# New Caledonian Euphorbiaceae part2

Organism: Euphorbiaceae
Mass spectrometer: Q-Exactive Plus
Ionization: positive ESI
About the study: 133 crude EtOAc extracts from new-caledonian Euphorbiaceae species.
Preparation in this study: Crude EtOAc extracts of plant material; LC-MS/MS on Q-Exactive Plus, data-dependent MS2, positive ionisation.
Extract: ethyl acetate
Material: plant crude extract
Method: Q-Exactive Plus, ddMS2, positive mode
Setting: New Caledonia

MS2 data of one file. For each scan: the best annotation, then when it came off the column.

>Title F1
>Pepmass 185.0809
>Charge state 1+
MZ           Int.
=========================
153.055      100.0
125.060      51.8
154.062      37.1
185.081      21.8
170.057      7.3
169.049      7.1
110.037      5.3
[M+H]+ of 3,4,5-Trimethoxyphenol (C9H12O4); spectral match. COc1cc(O)cc(OC)c1OC. Elutes at 1.4 min.
Peaks:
- 185.081: C9H13O4+ (precursor)
- 154.062: C8H10O3+•
- 153.055: C8H9O3+
- 125.060: C7H9O2+

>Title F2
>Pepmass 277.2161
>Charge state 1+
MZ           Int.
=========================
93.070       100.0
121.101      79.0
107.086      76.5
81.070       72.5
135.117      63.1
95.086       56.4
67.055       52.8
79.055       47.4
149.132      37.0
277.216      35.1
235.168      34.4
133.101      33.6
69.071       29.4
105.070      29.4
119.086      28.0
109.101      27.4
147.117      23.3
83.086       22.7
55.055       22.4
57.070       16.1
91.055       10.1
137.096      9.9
C18H30O3, seen as [M+H-H2O]+: FA 18:3;O. Class: fatty acid. Elutes at 4.6 min.
Peaks:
- 277.216: C18H29O2+ (precursor)
- 149.132: C11H17+
- 147.117: C11H15+
- 137.096: C9H13O+
- 135.117: C10H15+
- 133.101: C10H13+
- 121.101: C9H13+
- 119.086: C9H11+
- 109.101: C8H13+
- 107.086: C8H11+
- 105.070: C8H9+
- 95.086: C7H11+
- 93.070: C7H9+
- 91.055: C7H7+
- 83.086: C6H11+
- 81.070: C6H9+
- 79.055: C6H7+
- 69.071: C5H9+
- 67.055: C5H7+
- 57.070: C4H9+
- 55.055: C4H7+

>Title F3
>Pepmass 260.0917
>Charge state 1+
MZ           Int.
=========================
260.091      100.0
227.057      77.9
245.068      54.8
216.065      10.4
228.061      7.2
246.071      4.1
Putatively Skimmianine (C14H13NO4, [M+H]+): COc1ccc2c(OC)c3ccoc3nc2c1OC. Elutes at 3.6 min.
Peaks:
- 260.091: C14H14NO4+ (precursor)
- 245.068: C13H11NO4+•
- 227.057: C13H9NO3+•
- 216.065: C12H10NO3+

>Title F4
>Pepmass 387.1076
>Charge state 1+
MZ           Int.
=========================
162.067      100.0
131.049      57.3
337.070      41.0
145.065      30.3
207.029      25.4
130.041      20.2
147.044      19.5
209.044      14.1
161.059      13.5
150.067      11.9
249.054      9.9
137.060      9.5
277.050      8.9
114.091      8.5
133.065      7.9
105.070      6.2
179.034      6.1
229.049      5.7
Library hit: Cleomiscosin A; C20H18O8; [M+H]+; COc1cc(C2Oc3c(OC)cc4ccc(=O)oc4c3OC2CO)ccc1O. Elutes at 2.9 min.
Peaks:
- 277.050: C17H9O4+
- 249.054: C16H9O3+
- 229.049: C13H9O4+
- 209.044: C10H9O5+
- 207.029: C10H7O5+
- 179.034: C9H7O4+
- 162.067: C10H10O2+•
- 161.059: C10H9O2+
- 150.067: C9H10O2+•
- 147.044: C9H7O2+
- 145.065: C10H9O+
- 137.060: C8H9O2+
- 133.065: C9H9O+
- 131.049: C9H7O+
- 130.041: C9H6O+•
- 105.070: C8H9+

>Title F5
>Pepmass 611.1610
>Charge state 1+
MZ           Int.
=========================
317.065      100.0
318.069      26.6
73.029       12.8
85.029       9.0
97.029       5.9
[M+H]+ of C27H30O16; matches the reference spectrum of COc1cc(O)c2c(=O)c(OC3OC(CO)C(O)C(O)C3OC3OCC(O)C(O)C3O)c(-c3ccc(O)c(O)c3)oc2c1. No standard was run, so an isomer is possible. Belongs to Phenylpropanoids and polyketides / Flavonoids. Elutes at 2.0 min.
Peaks:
- 317.065: C16H13O7+
- 97.029: C5H5O2+
- 85.029: C4H5O2+
- 73.029: C3H5O2+

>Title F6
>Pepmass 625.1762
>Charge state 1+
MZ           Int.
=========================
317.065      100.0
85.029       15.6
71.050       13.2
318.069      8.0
Level 2: isorhamnetin-3-O-rutinoside | C28H32O16 | [M+H]+ | COc1cc(-c2oc3cc(O)cc(O)c3c(=O)c2OC2OC(COC3OC(C)C(O)C(O)C3O)C(O)C(O)C2O)ccc1O Stereochemistry is not determined. Elutes at 2.1 min.
Peaks:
- 317.065: C16H13O7+
- 85.029: C4H5O2+
- 71.050: C4H7O+

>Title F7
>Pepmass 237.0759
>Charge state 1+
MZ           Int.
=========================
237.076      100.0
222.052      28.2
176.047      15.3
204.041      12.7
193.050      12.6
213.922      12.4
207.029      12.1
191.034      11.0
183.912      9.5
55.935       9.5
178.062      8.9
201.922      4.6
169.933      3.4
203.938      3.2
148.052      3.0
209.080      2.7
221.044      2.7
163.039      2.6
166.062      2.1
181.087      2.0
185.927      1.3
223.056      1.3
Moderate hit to 6,7,8-trimethoxychromen-2-one, COc1cc2ccc(=O)oc2c(OC)c1OC; C12H12O5 as [M+H]+. The formula is firmer than the structure. Elutes at 2.9 min.
Peaks:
- 237.076: C12H13O5+ (precursor)
- 222.052: C11H10O5+•
- 209.080: C11H13O4+
- 207.029: C10H7O5+
- 204.041: C11H8O4+•
- 193.050: C10H9O4+
- 191.034: C10H7O4+
- 181.087: C10H13O3+
- 178.062: C10H10O3+•
- 176.047: C10H8O3+•
- 163.039: C9H7O3+
- 148.052: C9H8O2+•

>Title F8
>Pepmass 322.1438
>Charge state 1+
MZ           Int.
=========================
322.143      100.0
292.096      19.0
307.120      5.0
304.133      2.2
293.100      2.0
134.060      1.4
[M+H]+ of Acronine (C20H19NO3); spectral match. COc1cc2c(c3c1c(=O)c1ccccc1n3C)C=CC(C)(C)O2 Isomers are not excluded. Elutes at 4.5 min.
Peaks:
- 322.143: C20H20NO3+ (precursor)
- 307.120: C19H17NO3+•
- 304.133: C20H18NO2+
- 292.096: C18H14NO3+
- 134.060: C8H8NO+

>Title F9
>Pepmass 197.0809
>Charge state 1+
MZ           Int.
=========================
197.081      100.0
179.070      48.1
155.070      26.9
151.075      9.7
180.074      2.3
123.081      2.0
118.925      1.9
Tentative: Xanthoxylin (C10H12O4, [M+H]+), COc1cc(O)c(C(C)=O)c(OC)c1, or a close isomer. Elutes at 3.7 min.
Peaks:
- 197.081: C10H13O4+ (precursor)
- 179.070: C10H11O3+
- 155.070: C8H11O3+
- 151.075: C9H11O2+
- 123.081: C8H11O+

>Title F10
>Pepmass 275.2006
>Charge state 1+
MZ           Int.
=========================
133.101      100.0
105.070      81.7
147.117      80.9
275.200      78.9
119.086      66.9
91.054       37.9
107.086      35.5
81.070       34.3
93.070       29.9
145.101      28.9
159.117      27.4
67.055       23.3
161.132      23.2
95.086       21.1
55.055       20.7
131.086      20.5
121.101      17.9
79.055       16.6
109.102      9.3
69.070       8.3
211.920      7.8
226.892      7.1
Lipid FA 18:4;O (C18H28O3, [M+H-H2O]+), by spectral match. Elutes at 4.0 min.
Peaks:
- 275.200: C18H27O2+ (precursor)
- 161.132: C12H17+
- 159.117: C12H15+
- 147.117: C11H15+
- 145.101: C11H13+
- 133.101: C10H13+
- 131.086: C10H11+
- 121.101: C9H13+
- 119.086: C9H11+
- 109.102: C8H13+
- 107.086: C8H11+
- 105.070: C8H9+
- 95.086: C7H11+
- 93.070: C7H9+
- 91.054: C7H7+
- 81.070: C6H9+
- 79.055: C6H7+
- 69.070: C5H9+
- 67.055: C5H7+
- 55.055: C4H7+

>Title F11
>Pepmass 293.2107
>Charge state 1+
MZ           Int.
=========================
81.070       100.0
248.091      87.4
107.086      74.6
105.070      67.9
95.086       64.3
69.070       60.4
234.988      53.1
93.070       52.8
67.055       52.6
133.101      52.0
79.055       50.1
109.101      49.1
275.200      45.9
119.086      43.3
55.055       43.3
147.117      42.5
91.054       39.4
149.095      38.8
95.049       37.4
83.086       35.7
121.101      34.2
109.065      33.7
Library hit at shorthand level: FA 18:3;O2 | C18H30O4 | [M+H-H2O]+. Elutes at 3.3 min.
Peaks:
- 147.117: C11H15+
- 133.101: C10H13+
- 121.101: C9H13+
- 119.086: C9H11+
- 109.101: C8H13+
- 109.065: C7H9O+
- 107.086: C8H11+
- 105.070: C8H9+
- 95.086: C7H11+
- 95.049: C6H7O+
- 93.070: C7H9+
- 91.054: C7H7+
- 83.086: C6H11+
- 81.070: C6H9+
- 79.055: C6H7+
- 69.070: C5H9+
- 67.055: C5H7+
- 55.055: C4H7+

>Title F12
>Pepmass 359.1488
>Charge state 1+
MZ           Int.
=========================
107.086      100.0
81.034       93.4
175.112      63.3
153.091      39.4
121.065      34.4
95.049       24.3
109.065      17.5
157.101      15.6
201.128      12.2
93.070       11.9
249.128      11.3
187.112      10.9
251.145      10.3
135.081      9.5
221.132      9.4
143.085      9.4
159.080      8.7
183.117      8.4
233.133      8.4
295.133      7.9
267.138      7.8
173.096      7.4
[M+H]+ of C20H22O6. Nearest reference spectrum Columbin, CC12CC(c3ccoc3)OC(=O)C1CCC1(C)C2C2C=CC1(O)C(=O)O2; the fit is partial, so an isomer is as likely. Belongs to Naphthopyrans. Elutes at 2.5 min.
Peaks:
- 267.138: C18H19O2+
- 249.128: C18H17O+
- 201.128: C14H17O+
- 187.112: C13H15O+
- 183.117: C14H15+
- 175.112: C12H15O+
- 173.096: C12H13O+
- 159.080: C11H11O+
- 157.101: C12H13+
- 153.091: C9H13O2+
- 121.065: C8H9O+
- 107.086: C8H11+
- 93.070: C7H9+
- 81.034: C5H5O+

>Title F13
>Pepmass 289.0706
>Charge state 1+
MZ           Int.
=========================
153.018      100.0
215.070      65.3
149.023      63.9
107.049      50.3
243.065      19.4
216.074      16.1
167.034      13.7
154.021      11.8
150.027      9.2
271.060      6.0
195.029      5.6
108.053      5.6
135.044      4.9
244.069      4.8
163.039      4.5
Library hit: Dihydrokaempferol; C15H12O6; [M+H]+; O=C1c2c(O)cc(O)cc2OC(c2ccc(O)cc2)C1O. Elutes at 2.2 min.
Peaks:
- 271.060: C15H11O5+
- 243.065: C14H11O4+
- 215.070: C13H11O3+
- 195.029: C9H7O5+
- 167.034: C8H7O4+
- 163.039: C9H7O3+
- 153.018: C7H5O4+
- 149.023: C8H5O3+
- 135.044: C8H7O2+
- 107.049: C7H7O+

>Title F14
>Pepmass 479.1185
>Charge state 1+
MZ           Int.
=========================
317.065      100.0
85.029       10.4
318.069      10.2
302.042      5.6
[M+H]+, C22H22O12, c1(-c2oc3cc(O)cc(O)c3c(=O)c2OC2OC(CO)C(O)C(O)C2O)ccc(O)c(OC)c1, Isorhamnetin-3-O-glucoside [level 2] No standard was run, so an isomer is possible. (Phenylpropanoids and polyketides > Flavonoids). Elutes at 2.2 min.
Peaks:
- 317.065: C16H13O7+
- 85.029: C4H5O2+

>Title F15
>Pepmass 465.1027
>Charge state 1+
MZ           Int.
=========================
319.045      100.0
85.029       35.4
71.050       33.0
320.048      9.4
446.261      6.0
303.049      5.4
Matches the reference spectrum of Myricitrin. Formula C21H20O12, ion [M+H]+, structure c1c(O)cc(O)c2c(=O)c(OC3OC(C)C(O)C(O)C3O)c(-c3cc(O)c(O)c(O)c3)oc12. Regioisomers cannot be ruled out by MS2. Elutes at 1.9 min.
Peaks:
- 319.045: C15H11O8+
- 85.029: C4H5O2+
- 71.050: C4H7O+

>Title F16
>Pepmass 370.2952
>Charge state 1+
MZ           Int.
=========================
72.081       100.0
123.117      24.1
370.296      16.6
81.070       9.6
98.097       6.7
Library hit: Methyl 1,2,2,6,6-pentamethyl-4-piperidinyl sebacate; C21H39NO4; [M+H]+; COC(=O)CCCCCCCCC(=O)OC1CC(C)(C)N(C)C(C)(C)C1. Elutes at 3.6 min.
Peaks:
- 370.296: C21H40NO4+ (precursor)
- 123.117: C9H15+
- 98.097: C6H12N+
- 81.070: C6H9+
- 72.081: C4H10N+

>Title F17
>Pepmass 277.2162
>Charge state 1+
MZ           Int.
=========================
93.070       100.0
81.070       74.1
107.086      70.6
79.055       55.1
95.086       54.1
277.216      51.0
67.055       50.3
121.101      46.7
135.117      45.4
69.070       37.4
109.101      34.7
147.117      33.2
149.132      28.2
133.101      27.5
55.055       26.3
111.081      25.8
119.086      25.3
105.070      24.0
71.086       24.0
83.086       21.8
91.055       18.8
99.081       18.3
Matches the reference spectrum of FA 18:3;O: C18H30O3, ion [M+H-H2O]+. Belongs to fatty acid. Elutes at 3.6 min.
Peaks:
- 277.216: C18H29O2+ (precursor)
- 149.132: C11H17+
- 147.117: C11H15+
- 135.117: C10H15+
- 133.101: C10H13+
- 121.101: C9H13+
- 119.086: C9H11+
- 111.081: C7H11O+
- 109.101: C8H13+
- 107.086: C8H11+
- 105.070: C8H9+
- 99.081: C6H11O+
- 95.086: C7H11+
- 93.070: C7H9+
- 91.055: C7H7+
- 83.086: C6H11+
- 81.070: C6H9+
- 79.055: C6H7+
- 71.086: C5H11+
- 69.070: C5H9+
- 67.055: C5H7+
- 55.055: C4H7+

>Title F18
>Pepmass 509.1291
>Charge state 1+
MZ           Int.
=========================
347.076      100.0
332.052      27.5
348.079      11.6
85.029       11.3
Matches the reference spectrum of Syringetin-3-O-glucoside. Formula C23H24O13, ion [M+H]+, structure c1(O)c(OC)cc(-c2oc3cc(O)cc(O)c3c(=O)c2OC2OC(CO)C(O)C(O)C2O)cc1OC. Regioisomers cannot be ruled out by MS2. Elutes at 2.2 min.
Peaks:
- 347.076: C17H15O8+
- 332.052: C16H12O8+•
- 85.029: C4H5O2+

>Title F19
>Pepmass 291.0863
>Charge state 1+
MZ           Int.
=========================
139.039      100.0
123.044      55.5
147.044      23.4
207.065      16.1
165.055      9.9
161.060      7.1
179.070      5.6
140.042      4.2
Putatively epicatechin (C15H14O6, [M+H]+): Oc1cc(O)c2c(c1)OC(c1ccc(O)c(O)c1)C(O)C2 Ambiguous: 3`,4,4`,5,7-Pentahydroxyflavan (Oc1cc(O)c2c(c1)OC(c1ccc(O)c(O)c1)CC2O) fits too. Belongs to Phenylpropanoids and polyketides > Flavonoids. Elutes at 1.5 min.
Peaks:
- 207.065: C11H11O4+
- 179.070: C10H11O3+
- 165.055: C9H9O3+
- 161.060: C10H9O2+
- 147.044: C9H7O2+
- 139.039: C7H7O3+
- 123.044: C7H7O2+

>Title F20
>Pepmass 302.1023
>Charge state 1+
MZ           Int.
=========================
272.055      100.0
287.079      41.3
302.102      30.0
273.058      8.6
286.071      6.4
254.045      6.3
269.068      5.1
Formula C16H15NO5, ion [M+H]+. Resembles 1,5-dihydroxy-2,3-dimethoxy-10-methyl-9-acridone (COc1cc2c(c(O)c1OC)c(=O)c1cccc(O)c1n2C) but not peak for peak; possibly an isomer. Elutes at 4.1 min.
Peaks:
- 302.102: C16H16NO5+ (precursor)
- 287.079: C15H13NO5+•
- 286.071: C15H12NO5+
- 272.055: C14H10NO5+
- 254.045: C14H8NO4+

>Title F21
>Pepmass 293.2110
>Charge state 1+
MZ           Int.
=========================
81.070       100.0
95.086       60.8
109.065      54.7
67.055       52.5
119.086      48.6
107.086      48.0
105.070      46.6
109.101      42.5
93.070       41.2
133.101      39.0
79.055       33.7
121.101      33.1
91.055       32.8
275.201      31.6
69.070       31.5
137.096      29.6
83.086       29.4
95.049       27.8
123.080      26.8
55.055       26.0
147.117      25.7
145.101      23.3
[M+H-2H2O]+ of FA 18:2;O3, C18H32O5; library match, given at the level the spectrum supports. Class: fatty acid. Elutes at 4.6 min.
Peaks:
- 275.201: C18H27O2+
- 147.117: C11H15+
- 145.101: C11H13+
- 137.096: C9H13O+
- 133.101: C10H13+
- 123.080: C8H11O+
- 121.101: C9H13+
- 119.086: C9H11+
- 109.101: C8H13+
- 109.065: C7H9O+
- 107.086: C8H11+
- 105.070: C8H9+
- 95.086: C7H11+
- 95.049: C6H7O+
- 93.070: C7H9+
- 91.055: C7H7+
- 83.086: C6H11+
- 81.070: C6H9+
- 79.055: C6H7+
- 69.070: C5H9+
- 67.055: C5H7+
- 55.055: C4H7+
